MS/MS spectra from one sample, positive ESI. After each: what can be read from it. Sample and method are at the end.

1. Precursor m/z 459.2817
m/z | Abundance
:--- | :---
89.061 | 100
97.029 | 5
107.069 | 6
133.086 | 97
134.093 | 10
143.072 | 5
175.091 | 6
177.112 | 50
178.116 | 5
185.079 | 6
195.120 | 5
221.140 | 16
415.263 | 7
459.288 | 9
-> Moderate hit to decaethylene glycol, OCCOCCOCCOCCOCCOCCOCCOCCOCCOCCO; C20H42O11 as [M+H]+. The formula is firmer than the structure. (Organooxygen compounds). Observed at 42 s.
Peak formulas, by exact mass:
- 221.140 = C10H21O5+
- 177.112 = C8H17O4+
- 133.086 = C6H13O3+
- 89.061 = C4H9O2+

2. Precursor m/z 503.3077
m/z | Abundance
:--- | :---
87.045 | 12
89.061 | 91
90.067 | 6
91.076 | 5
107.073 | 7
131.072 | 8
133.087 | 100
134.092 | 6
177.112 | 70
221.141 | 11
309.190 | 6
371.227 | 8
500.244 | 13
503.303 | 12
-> [M+H]+ of C22H46O12. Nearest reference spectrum undecaethylene glycol, OCCOCCOCCOCCOCCOCCOCCOCCOCCOCCOCCO; the fit is partial, so an isomer is as likely. Belongs to Organic oxygen compounds > Organooxygen compounds. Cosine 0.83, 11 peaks. Observed at 45 s.
Peak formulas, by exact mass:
- 503.303 = C22H47O12+ precursor
- 177.112 = C8H17O4+
- 133.087 = C6H13O3+
- 131.072 = C6H11O3+
- 89.061 = C4H9O2+
- 87.045 = C4H7O2+

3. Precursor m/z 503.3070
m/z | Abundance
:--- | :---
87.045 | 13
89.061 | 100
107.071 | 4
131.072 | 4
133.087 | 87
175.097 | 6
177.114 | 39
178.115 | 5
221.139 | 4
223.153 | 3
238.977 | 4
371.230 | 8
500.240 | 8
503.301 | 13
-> Tentative: undecaethylene glycol (C22H46O12, [M+H]+), OCCOCCOCCOCCOCCOCCOCCOCCOCCOCCOCCO, or a close isomer. Belongs to Organic oxygen compounds > Organooxygen compounds. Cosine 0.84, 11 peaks. Observed at 46 s.
Peak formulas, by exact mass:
- 221.139 = C10H21O5+
- 177.114 = C8H17O4+
- 175.097 = C8H15O4+
- 133.087 = C6H13O3+
- 107.071 = C4H11O3+
- 89.061 = C4H9O2+
- 87.045 = C4H7O2+

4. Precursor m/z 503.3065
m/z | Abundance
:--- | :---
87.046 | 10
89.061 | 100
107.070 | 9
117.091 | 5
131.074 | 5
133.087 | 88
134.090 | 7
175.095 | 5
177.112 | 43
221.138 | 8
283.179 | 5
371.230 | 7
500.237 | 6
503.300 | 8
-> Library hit: undecaethylene glycol; C22H46O12; [M+H]+; C(CO)OCCOCCOCCOCCOCCOCCOCCOCCOCCOCCO. Class: Organic oxygen compounds > Organooxygen compounds. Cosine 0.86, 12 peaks. Observed at 47 s.
Peak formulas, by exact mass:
- 133.087 = C6H13O3+ (piece *CCOCCOCCO)
- 117.091 = C6H13O2+
- 89.061 = C4H9O2+ (piece *CCOCCO)

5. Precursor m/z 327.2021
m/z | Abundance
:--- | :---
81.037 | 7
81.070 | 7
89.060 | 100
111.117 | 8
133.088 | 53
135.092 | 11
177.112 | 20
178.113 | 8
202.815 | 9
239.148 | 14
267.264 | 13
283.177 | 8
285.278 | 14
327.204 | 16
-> C14H30O8, seen as [M+H]+; assigned to heptaethylene glycol, OCCOCCOCCOCCOCCOCCOCCO. Likely class: Organooxygen compounds. Observed at 49 s.
Peak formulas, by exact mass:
- 327.204 = C14H31O8+ precursor
- 283.177 = C12H27O7+ (loss of C2H4O)
- 177.112 = C8H17O4+ (piece *CCOCCOCCOCCO)
- 111.117 = C8H15+
- 89.060 = C4H9O2+ (piece *CCOCCO)
- 81.070 = C6H9+
Ranked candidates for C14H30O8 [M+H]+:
- heptaethylene glycol, OCCOCCOCCOCCOCCOCCOCCO 100%
- not listed 0%

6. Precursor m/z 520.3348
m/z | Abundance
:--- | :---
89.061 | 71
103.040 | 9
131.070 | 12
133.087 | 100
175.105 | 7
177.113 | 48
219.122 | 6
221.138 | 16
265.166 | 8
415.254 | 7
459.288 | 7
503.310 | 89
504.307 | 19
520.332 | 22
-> C22H46O12, seen as [M+NH4]+; assigned to undecaethylene glycol, OCCOCCOCCOCCOCCOCCOCCOCCOCCOCCOCCO. Likely class: Organooxygen compounds. Observed at 52 s.
Peak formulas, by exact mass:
- 520.332 = C22H50NO12+ precursor
- 504.307 = C21H46NO12+ (loss of CH4)
- 503.310 = C22H47O12+ (loss of NH3)
- 415.254 = C18H39O10+ (piece *OCCOCCOCCOCCOCCOCCOCCOCCOCCO)
- 265.166 = C12H25O6+ (piece *CCOCCOCCOCCOCCOCCO)
- 177.113 = C8H17O4+ (piece *CCOCCOCCOCCO)
- 133.087 = C6H13O3+ (piece *CCOCCOCCO)
- 103.040 = C4H7O3+
- 89.061 = C4H9O2+ (piece *CCOCCO)
Ranked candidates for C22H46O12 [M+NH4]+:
- undecaethylene glycol, OCCOCCOCCOCCOCCOCCOCCOCCOCCOCCOCCO 90%
- not listed 10%

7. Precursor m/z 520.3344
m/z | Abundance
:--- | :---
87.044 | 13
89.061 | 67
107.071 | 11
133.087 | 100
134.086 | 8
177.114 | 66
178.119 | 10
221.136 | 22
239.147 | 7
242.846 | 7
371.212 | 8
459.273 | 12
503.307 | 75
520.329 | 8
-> C22H46O12, seen as [M+NH4]+; assigned to undecaethylene glycol, OCCOCCOCCOCCOCCOCCOCCOCCOCCOCCOCCO. Likely class: Organooxygen compounds. Observed at 57 s.
Peak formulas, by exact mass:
- 503.307 = C22H47O12+ (loss of NH3)
- 177.114 = C8H17O4+ (piece *CCOCCOCCOCCO)
- 133.087 = C6H13O3+ (piece *CCOCCOCCO)
- 107.071 = C4H11O3+ (piece *OCCOCCO)
- 89.061 = C4H9O2+ (piece *CCOCCO)
- 87.044 = C4H7O2+
Ranked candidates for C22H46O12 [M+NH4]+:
- undecaethylene glycol, OCCOCCOCCOCCOCCOCCOCCOCCOCCOCCOCCO 90%
- not listed 10%

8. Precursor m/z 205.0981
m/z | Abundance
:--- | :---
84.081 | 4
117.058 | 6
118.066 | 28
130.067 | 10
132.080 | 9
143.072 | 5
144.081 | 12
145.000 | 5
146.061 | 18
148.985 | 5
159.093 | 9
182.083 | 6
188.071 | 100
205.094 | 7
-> Tentative: Tryptophan (C11H12N2O2, [M+H]+), c12ccccc1c(CC(N)C(=O)O)c[nH]2, or a close isomer. The isomer O=C(O)CNCc1c[nH]c2ccccc12 fits about as well. Belongs to Organoheterocyclic compounds / Indoles and derivatives. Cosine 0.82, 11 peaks. Observed at 63 s.
Peak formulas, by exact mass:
- 188.071 = C11H10NO2+ (loss of NH3)
- 159.093 = C10H11N2+ (loss of CH2O2)
- 146.061 = C9H8NO+ (loss of C2H5NO)
- 144.081 = C10H10N+ (loss of CH3NO2)
- 118.066 = C8H8N+ (loss of C3H5NO2)

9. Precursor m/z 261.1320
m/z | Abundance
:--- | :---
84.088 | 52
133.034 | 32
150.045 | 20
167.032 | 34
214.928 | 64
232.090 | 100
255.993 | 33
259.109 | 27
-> Not annotated. Observed at 114 s.

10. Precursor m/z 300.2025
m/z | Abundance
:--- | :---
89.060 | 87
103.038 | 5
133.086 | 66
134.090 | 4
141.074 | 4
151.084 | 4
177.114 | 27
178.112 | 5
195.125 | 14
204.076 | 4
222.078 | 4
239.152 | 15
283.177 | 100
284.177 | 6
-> C12H26O7, seen as [M+NH4]+; assigned to Hexaethylene glycol, OCCOCCOCCOCCOCCOCCO. Likely class: Organooxygen compounds. Observed at 129 s.
Peak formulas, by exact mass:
- 283.177 = C12H27O7+ (loss of NH3)
- 195.125 = C8H19O5+ (piece *OCCOCCOCCOCCO)
- 133.086 = C6H13O3+ (piece *CCOCCOCCO)
- 89.060 = C4H9O2+ (piece *CCOCCO)
Ranked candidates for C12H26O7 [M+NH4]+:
- Hexaethylene glycol, OCCOCCOCCOCCOCCOCCO 91%
- not listed 9%

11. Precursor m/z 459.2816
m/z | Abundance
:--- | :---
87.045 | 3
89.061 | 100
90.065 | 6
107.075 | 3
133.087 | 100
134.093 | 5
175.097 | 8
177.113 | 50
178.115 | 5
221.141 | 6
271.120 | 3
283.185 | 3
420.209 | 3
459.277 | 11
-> Level 3: C20H42O11 | [M+H]+ | decaethylene glycol or isomer | OCCOCCOCCOCCOCCOCCOCCOCCOCCOCCO. (Organic oxygen compounds > Organooxygen compounds). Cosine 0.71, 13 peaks. Observed at 139 s.
Peak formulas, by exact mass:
- 459.277 = C20H43O11+ precursor
- 177.113 = C8H17O4+
- 175.097 = C8H15O4+
- 133.087 = C6H13O3+
- 89.061 = C4H9O2+
- 87.045 = C4H7O2+

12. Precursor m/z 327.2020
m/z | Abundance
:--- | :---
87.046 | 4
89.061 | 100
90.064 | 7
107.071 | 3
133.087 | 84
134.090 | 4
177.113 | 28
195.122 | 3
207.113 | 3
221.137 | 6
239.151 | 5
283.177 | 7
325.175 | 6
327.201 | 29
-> The ion is C14H31O8+. Likely class: Organooxygen compounds. Observed at 139 s.
Peak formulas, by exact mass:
- 327.201 = C14H31O8+ precursor
- 283.177 = C12H27O7+ (loss of C2H4O)
- 239.151 = C10H23O6+ (loss of C4H8O2)
- 177.113 = C8H17O4+
- 133.087 = C6H13O3+
- 89.061 = C4H9O2+

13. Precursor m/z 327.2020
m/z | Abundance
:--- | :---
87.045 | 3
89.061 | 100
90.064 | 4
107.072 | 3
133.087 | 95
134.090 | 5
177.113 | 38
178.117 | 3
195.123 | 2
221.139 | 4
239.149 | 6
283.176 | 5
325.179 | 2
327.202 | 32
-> The ion is C14H31O8+. Likely class: Organooxygen compounds. Observed at 140 s.
Peak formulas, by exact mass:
- 327.202 = C14H31O8+ precursor
- 283.176 = C12H27O7+ (loss of C2H4O)
- 239.149 = C10H23O6+ (loss of C4H8O2)
- 221.139 = C10H21O5+
- 177.113 = C8H17O4+
- 133.087 = C6H13O3+
- 89.061 = C4H9O2+

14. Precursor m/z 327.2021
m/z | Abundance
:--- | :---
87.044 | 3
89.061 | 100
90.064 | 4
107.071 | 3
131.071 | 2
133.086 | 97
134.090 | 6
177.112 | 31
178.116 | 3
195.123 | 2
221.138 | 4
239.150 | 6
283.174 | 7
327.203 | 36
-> The ion is C14H31O8+. Likely class: Organooxygen compounds. Observed at 141 s.
Peak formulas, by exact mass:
- 327.203 = C14H31O8+ precursor
- 239.150 = C10H23O6+ (loss of C4H8O2)
- 177.112 = C8H17O4+
- 133.086 = C6H13O3+
- 89.061 = C4H9O2+

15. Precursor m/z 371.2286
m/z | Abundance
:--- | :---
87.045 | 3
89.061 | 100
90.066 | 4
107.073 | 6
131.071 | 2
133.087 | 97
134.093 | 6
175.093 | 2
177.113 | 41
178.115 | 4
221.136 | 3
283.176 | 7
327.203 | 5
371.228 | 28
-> The ion is C16H35O9+. Likely class: Organooxygen compounds. Observed at 141 s.
Peak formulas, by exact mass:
- 371.228 = C16H35O9+ precursor
- 327.203 = C14H31O8+ (loss of C2H4O)
- 283.176 = C12H27O7+ (loss of C4H8O2)
- 177.113 = C8H17O4+
- 133.087 = C6H13O3+
- 89.061 = C4H9O2+

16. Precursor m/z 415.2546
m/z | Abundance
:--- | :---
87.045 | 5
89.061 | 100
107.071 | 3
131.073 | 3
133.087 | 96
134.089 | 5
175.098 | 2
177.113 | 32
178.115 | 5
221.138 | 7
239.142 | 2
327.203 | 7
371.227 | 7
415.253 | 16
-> [M+H]+, C18H38O10, OCCOCCOCCOCCOCCOCCOCCOCCOCCO, Nonaethylene glycol [level 2]. Belongs to Organooxygen compounds. Observed at 142 s.
Peak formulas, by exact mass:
- 415.253 = C18H39O10+ precursor
- 327.203 = C14H31O8+ (piece *OCCOCCOCCOCCOCCOCCOCCO)
- 177.113 = C8H17O4+ (piece *CCOCCOCCOCCO)
- 175.098 = C8H15O4+
- 133.087 = C6H13O3+ (piece *CCOCCOCCO)
- 107.071 = C4H11O3+ (piece *OCCOCCO)
- 89.061 = C4H9O2+ (piece *CCOCCO)
- 87.045 = C4H7O2+

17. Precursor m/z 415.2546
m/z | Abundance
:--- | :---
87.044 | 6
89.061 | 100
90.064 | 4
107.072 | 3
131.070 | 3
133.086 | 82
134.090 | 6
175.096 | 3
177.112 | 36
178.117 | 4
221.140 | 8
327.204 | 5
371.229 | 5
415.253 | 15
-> Nonaethylene glycol, C18H38O10, [M+H]+, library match (level 2). SMILES OCCOCCOCCOCCOCCOCCOCCOCCOCCO. Compound class: Organic oxygen compounds > Organooxygen compounds. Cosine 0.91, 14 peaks. Observed at 143 s.
Peak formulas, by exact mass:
- 415.253 = C18H39O10+ precursor
- 371.229 = C16H35O9+ (loss of C2H4O)
- 327.204 = C14H31O8+ (piece *OCCOCCOCCOCCOCCOCCOCCO)
- 221.140 = C10H21O5+ (piece *CCOCCOCCOCCOCCO)
- 133.086 = C6H13O3+ (piece *CCOCCOCCO)
- 131.070 = C6H11O3+
- 89.061 = C4H9O2+ (piece *CCOCCO)
- 87.044 = C4H7O2+

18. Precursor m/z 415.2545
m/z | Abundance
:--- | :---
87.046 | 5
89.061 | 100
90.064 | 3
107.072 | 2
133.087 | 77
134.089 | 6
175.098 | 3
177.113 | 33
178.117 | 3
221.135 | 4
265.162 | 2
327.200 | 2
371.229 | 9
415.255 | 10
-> [M+H]+, C18H38O10, OCCOCCOCCOCCOCCOCCOCCOCCOCCO, Nonaethylene glycol [level 2]. Belongs to Organic oxygen compounds > Organooxygen compounds. Observed at 144 s.
Peak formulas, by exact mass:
- 415.255 = C18H39O10+ precursor
- 371.229 = C16H35O9+ (loss of C2H4O)
- 177.113 = C8H17O4+ (piece *CCOCCOCCOCCO)
- 133.087 = C6H13O3+ (piece *CCOCCOCCO)
- 107.072 = C4H11O3+ (piece *OCCOCCO)
- 89.061 = C4H9O2+ (piece *CCOCCO)

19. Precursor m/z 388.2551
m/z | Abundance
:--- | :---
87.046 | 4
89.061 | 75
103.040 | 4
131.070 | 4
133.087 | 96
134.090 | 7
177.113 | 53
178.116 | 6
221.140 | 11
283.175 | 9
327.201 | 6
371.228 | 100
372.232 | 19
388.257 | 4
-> C16H34O9, seen as [M+NH4]+; assigned to Octaethylene glycol, OCCOCCOCCOCCOCCOCCOCCOCCO. Likely class: Organooxygen compounds. Observed at 145 s.
Peak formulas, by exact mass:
- 388.257 = C16H38NO9+ precursor
- 371.228 = C16H35O9+ (loss of NH3)
- 177.113 = C8H17O4+ (piece *CCOCCOCCOCCO)
- 133.087 = C6H13O3+ (piece *CCOCCOCCO)
- 103.040 = C4H7O3+
- 89.061 = C4H9O2+ (piece *CCOCCO)
Ranked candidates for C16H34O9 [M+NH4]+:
- Octaethylene glycol, OCCOCCOCCOCCOCCOCCOCCOCCO 90%
- not listed 10%

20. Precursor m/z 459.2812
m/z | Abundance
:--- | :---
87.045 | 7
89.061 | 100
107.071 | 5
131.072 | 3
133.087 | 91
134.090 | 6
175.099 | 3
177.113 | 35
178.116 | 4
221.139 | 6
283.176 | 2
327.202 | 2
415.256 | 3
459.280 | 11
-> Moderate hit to decaethylene glycol, OCCOCCOCCOCCOCCOCCOCCOCCOCCOCCO; C20H42O11 as [M+H]+. The formula is firmer than the structure. Compound class: Organic oxygen compounds > Organooxygen compounds. Observed at 146 s.
Peak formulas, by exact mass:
- 459.280 = C20H43O11+ precursor
- 415.256 = C18H39O10+ (loss of C2H4O)
- 327.202 = C14H31O8+
- 283.176 = C12H27O7+
- 221.139 = C10H21O5+
- 177.113 = C8H17O4+
- 133.087 = C6H13O3+
- 107.071 = C4H11O3+
- 89.061 = C4H9O2+
- 87.045 = C4H7O2+

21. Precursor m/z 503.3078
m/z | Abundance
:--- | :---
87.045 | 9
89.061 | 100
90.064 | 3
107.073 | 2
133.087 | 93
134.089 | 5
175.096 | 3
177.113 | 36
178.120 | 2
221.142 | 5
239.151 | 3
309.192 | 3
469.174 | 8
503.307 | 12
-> Neutral formula C22H46O12 ([M+H]+); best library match undecaethylene glycol, SMILES OCCOCCOCCOCCOCCOCCOCCOCCOCCOCCOCCO. Class: Organic oxygen compounds / Organooxygen compounds. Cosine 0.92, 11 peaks. Observed at 147 s.
Peak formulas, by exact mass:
- 503.307 = C22H47O12+ precursor
- 239.151 = C10H23O6+ (piece *OCCOCCOCCOCCOCCO)
- 177.113 = C8H17O4+ (piece *CCOCCOCCOCCO)
- 133.087 = C6H13O3+ (piece *CCOCCOCCO)
- 89.061 = C4H9O2+ (piece *CCOCCO)
- 87.045 = C4H7O2+

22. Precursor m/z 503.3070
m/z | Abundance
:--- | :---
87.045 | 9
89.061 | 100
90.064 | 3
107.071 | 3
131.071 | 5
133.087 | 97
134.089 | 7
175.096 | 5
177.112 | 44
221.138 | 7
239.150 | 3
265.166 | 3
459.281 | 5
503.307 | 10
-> Level 2: undecaethylene glycol | C22H46O12 | [M+H]+ | OCCOCCOCCOCCOCCOCCOCCOCCOCCOCCOCCO. Compound class: Organooxygen compounds. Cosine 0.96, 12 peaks. Observed at 149 s.
Peak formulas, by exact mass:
- 503.307 = C22H47O12+ precursor
- 459.281 = C20H43O11+ (loss of C2H4O)
- 265.166 = C12H25O6+ (piece *CCOCCOCCOCCOCCOCCO)
- 239.150 = C10H23O6+ (piece *OCCOCCOCCOCCOCCO)
- 177.112 = C8H17O4+ (piece *CCOCCOCCOCCO)
- 133.087 = C6H13O3+ (piece *CCOCCOCCO)
- 131.071 = C6H11O3+
- 107.071 = C4H11O3+ (piece *OCCOCCO)
- 89.061 = C4H9O2+ (piece *CCOCCO)
- 87.045 = C4H7O2+

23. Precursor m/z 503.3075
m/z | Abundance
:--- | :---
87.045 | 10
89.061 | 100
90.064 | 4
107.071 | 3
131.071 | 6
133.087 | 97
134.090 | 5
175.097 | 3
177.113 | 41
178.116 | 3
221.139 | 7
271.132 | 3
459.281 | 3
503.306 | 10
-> Putatively undecaethylene glycol (C22H46O12, [M+H]+): O(CCOCCOCCOCCOCCO)CCOCCOCCOCCOCCOCCO. Belongs to Organic oxygen compounds / Organooxygen compounds. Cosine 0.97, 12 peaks. Observed at 151 s.
Peak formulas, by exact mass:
- 503.306 = C22H47O12+ precursor
- 459.281 = C20H43O11+ (loss of C2H4O)
- 221.139 = C10H21O5+ (piece *CCOCCOCCOCCOCCO)
- 177.113 = C8H17O4+ (piece *CCOCCOCCOCCO)
- 175.097 = C8H15O4+
- 133.087 = C6H13O3+ (piece *CCOCCOCCO)
- 131.071 = C6H11O3+
- 107.071 = C4H11O3+ (piece *OCCOCCO)
- 89.061 = C4H9O2+ (piece *CCOCCO)
- 87.045 = C4H7O2+

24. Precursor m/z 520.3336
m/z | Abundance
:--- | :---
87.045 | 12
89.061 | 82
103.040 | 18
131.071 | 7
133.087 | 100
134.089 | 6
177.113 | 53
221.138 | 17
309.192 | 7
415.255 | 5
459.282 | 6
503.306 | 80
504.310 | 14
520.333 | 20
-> [M+NH4]+ of C22H46O12. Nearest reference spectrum undecaethylene glycol, OCCOCCOCCOCCOCCOCCOCCOCCOCCOCCOCCO; the fit is partial, so an isomer is as likely. Compound class: Organic oxygen compounds > Organooxygen compounds. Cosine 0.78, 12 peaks. Observed at 153 s.
Peak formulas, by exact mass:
- 520.333 = C22H50NO12+ precursor
- 503.306 = C22H47O12+ (loss of NH3)
- 221.138 = C10H21O5+
- 177.113 = C8H17O4+
- 133.087 = C6H13O3+
- 131.071 = C6H11O3+
- 89.061 = C4H9O2+
- 87.045 = C4H7O2+

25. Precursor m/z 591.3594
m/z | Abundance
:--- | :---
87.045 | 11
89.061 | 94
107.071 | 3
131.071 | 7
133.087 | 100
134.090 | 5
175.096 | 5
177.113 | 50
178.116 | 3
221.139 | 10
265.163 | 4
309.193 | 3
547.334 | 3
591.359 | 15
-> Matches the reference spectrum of HO-PEG13-OH. Formula C26H54O14, ion [M+H]+, structure OCCOCCOCCOCCOCCOCCOCCOCCOCCOCCOCCOCCOCCO. Observed at 155 s.
Peak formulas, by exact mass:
- 591.359 = C26H55O14+ precursor
- 221.139 = C10H21O5+ (piece *CCOCCOCCOCCOCCO)
- 177.113 = C8H17O4+ (piece *CCOCCOCCOCCO)
- 175.096 = C8H15O4+
- 133.087 = C6H13O3+ (piece *CCOCCOCCO)
- 131.071 = C6H11O3+
- 89.061 = C4H9O2+ (piece *CCOCCO)
- 87.045 = C4H7O2+

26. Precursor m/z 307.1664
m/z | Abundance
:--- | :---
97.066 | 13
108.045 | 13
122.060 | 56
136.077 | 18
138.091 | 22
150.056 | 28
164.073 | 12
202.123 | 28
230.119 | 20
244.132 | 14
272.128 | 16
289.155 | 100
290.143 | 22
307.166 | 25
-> C16H23N2O4+; most likely C16H22N2O4 as [M+H]+. No structure assigned. Observed at 165 s.
Peak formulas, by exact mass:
- 307.166 = C16H23N2O4+ precursor
- 289.155 = C16H21N2O3+ (loss of H2O)
- 230.119 = C14H16NO2+ (loss of C2H7NO2)
- 202.123 = C13H16NO+
- 150.056 = C8H8NO2+
- 138.091 = C8H12NO+
- 136.077 = C8H10NO+
- 122.060 = C7H8NO+
- 108.045 = C6H6NO+
- 97.066 = C6H9O+

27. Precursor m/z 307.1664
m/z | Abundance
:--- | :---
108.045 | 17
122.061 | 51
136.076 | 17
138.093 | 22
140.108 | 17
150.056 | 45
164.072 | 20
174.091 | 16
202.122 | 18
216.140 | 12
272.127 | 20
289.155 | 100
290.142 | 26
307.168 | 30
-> C16H23N2O4+; most likely C16H22N2O4 as [M+H]+. No structure assigned. Observed at 166 s.
Peak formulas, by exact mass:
- 307.168 = C16H23N2O4+ precursor
- 289.155 = C16H21N2O3+ (loss of H2O)
- 216.140 = C14H18NO+ (loss of C2H5NO3)
- 174.091 = C11H12NO+
- 164.072 = C9H10NO2+
- 150.056 = C8H8NO2+
- 140.108 = C8H14NO+
- 138.093 = C8H12NO+
- 136.076 = C8H10NO+
- 122.061 = C7H8NO+
- 108.045 = C6H6NO+

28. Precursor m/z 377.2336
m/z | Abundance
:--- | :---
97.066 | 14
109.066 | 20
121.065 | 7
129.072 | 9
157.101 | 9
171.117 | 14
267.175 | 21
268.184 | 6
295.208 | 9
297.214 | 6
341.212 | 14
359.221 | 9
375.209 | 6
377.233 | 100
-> The ion is C22H33O5+. Likely class: Steroids and steroid derivatives. Observed at 167 s.
Peak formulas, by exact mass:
- 377.233 = C22H33O5+ precursor
- 341.212 = C22H29O3+ (loss of 2 H2O)
- 295.208 = C21H27O+ (loss of CH6O4)
- 268.184 = C19H24O+•
- 267.175 = C19H23O+
- 171.117 = C13H15+
- 157.101 = C12H13+
- 121.065 = C8H9O+
- 109.066 = C7H9O+
- 97.066 = C6H9O+
Ranked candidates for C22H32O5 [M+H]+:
- COC(=O)C1(OC)CCC2C3CCC4=CC(=O)CCC4(C)C3C(O)CC21C 7%
- CC12CCC(=O)C=C1CCC1(CO)C2CCC2(C)C1CCC2(O)C(=O)CO 6%
- COCC12CC(O)C3C(CCC4=CC(=O)CCC43C)C1CCC2C(=O)CO 5%
- not listed 82%

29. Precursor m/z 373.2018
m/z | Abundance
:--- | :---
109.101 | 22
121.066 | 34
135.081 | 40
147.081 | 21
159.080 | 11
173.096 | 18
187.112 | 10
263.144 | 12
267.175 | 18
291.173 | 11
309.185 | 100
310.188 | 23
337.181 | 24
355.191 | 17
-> C22H29O5+; most likely C22H28O5 as [M+H]+. No structure assigned. Likely class: Steroids and steroid derivatives. Observed at 168 s.
Peak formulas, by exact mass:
- 355.191 = C22H27O4+ (loss of H2O)
- 337.181 = C22H25O3+ (loss of 2 H2O)
- 309.185 = C21H25O2+ (loss of CH2O2 + H2O)
- 267.175 = C19H23O+
- 263.144 = C19H19O+
- 187.112 = C13H15O+
- 159.080 = C11H11O+
- 147.081 = C10H11O+
- 135.081 = C9H11O+
- 121.066 = C8H9O+
- 109.101 = C8H13+
Ranked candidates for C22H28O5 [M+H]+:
- CC1CC2C(C(=O)CC3(C)C2CCC3(O)C(=O)CO)C2(C)C=CC(=O)C=C12 5%
- CC1CC2C3CCC4=CC(=O)C=CC4(C)C3C(O)CC2(C)C1C(=O)C(=O)O 5%
- not listed 90%

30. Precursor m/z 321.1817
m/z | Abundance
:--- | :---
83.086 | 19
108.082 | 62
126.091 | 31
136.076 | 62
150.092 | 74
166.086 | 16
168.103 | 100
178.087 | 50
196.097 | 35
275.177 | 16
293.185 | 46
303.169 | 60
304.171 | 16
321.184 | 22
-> The ion is C17H25N2O4+. Observed at 168 s.
Peak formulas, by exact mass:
- 321.184 = C17H25N2O4+ precursor
- 275.177 = C16H23N2O2+ (loss of CH2O2)
- 196.097 = C10H14NO3+
- 178.087 = C10H12NO2+
- 168.103 = C9H14NO2+
- 166.086 = C9H12NO2+
- 150.092 = C9H12NO+
- 136.076 = C8H10NO+
- 126.091 = C7H12NO+
- 108.082 = C7H10N+
- 83.086 = C6H11+

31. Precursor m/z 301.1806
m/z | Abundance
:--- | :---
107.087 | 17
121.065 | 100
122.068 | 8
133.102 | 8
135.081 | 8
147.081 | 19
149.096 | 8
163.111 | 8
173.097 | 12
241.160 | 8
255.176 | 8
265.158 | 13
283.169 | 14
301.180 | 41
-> C19H25O3+; most likely C19H24O3 as [M+H]+. No structure assigned. Observed at 170 s.
Peak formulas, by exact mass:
- 301.180 = C19H25O3+ precursor
- 255.176 = C18H23O+ (loss of CH2O2)
- 241.160 = C17H21O+ (loss of C2H4O2)
- 173.097 = C12H13O+
- 149.096 = C10H13O+
- 147.081 = C10H11O+
- 135.081 = C9H11O+
- 133.102 = C10H13+
- 121.065 = C8H9O+
- 107.087 = C8H11+
Ranked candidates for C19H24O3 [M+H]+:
- Testolactone, CC12CCC3C(CCC4=CC(=O)C=CC43C)C1CCC(=O)O2 6%
- CC12CCC3C(CCC4=CC(=O)C=CC43C)C1CC(=O)OC2 4%
- CC12C=CC(=O)CC1=CC(O)C1C2CCC2(C)C(=O)CCC12 3%
- CC12C=CC(=O)C=C1CCC1C2C(O)CC2(C)C(=O)CCC12 3%
- not listed 84%

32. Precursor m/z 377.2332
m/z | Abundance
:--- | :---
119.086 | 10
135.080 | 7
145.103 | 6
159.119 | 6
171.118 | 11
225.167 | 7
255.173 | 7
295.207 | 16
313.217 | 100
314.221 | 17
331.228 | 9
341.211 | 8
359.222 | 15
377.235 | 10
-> C22H33O5+; most likely C22H32O5 as [M+H]+. No structure assigned. Observed at 175 s.
Peak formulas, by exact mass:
- 377.235 = C22H33O5+ precursor
- 359.222 = C22H31O4+ (loss of H2O)
- 341.211 = C22H29O3+ (loss of 2 H2O)
- 331.228 = C21H31O3+ (loss of CH2O2)
- 313.217 = C21H29O2+ (loss of CH2O2 + H2O)
- 295.207 = C21H27O+ (loss of CH6O4)
- 171.118 = C13H15+
- 145.103 = C11H13+
- 119.086 = C9H11+

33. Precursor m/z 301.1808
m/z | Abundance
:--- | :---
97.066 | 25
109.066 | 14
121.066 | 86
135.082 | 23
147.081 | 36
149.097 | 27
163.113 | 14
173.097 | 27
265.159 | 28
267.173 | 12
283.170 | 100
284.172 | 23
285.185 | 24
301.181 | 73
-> C19H25O3+; most likely C19H24O3 as [M+H]+. No structure assigned. Likely class: Steroids and steroid derivatives. Observed at 176 s.
Peak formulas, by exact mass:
- 301.181 = C19H25O3+ precursor
- 283.170 = C19H23O2+ (loss of H2O)
- 265.159 = C19H21O+ (loss of 2 H2O)
- 173.097 = C12H13O+
- 163.113 = C11H15O+
- 149.097 = C10H13O+
- 147.081 = C10H11O+
- 135.082 = C9H11O+
- 121.066 = C8H9O+
- 109.066 = C7H9O+
- 97.066 = C6H9O+
Ranked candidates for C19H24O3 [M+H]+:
- CC12C=CC(=O)C=C1CCC1C2C(O)CC2(C)C(=O)CCC12 15%
- CC12C=CC(=O)CC1=CC(O)C1C2CCC2(C)C(=O)CCC12 4%
- CC12C=CC(=O)C=C1CCC1C2CC(O)C2(C)C(=O)CCC12 3%
- 14-Hydroxyandrosta-1,4-diene-3,17-dione, CC12C=CC(=O)C=C1CCC1C2CCC2(C)C(=O)CCC12O 3%
- not listed 75%

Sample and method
Source: Homo sapiens
Mass spectrometer: maXis
Study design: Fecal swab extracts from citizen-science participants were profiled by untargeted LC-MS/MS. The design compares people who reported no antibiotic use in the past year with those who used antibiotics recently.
Run details: method: RP C18 LC-MS/MS positive, maXis qTOF; extract: 90% ethanol; material: feces (swab extract)
Dataset: AMG 500 antibiotics 09222016
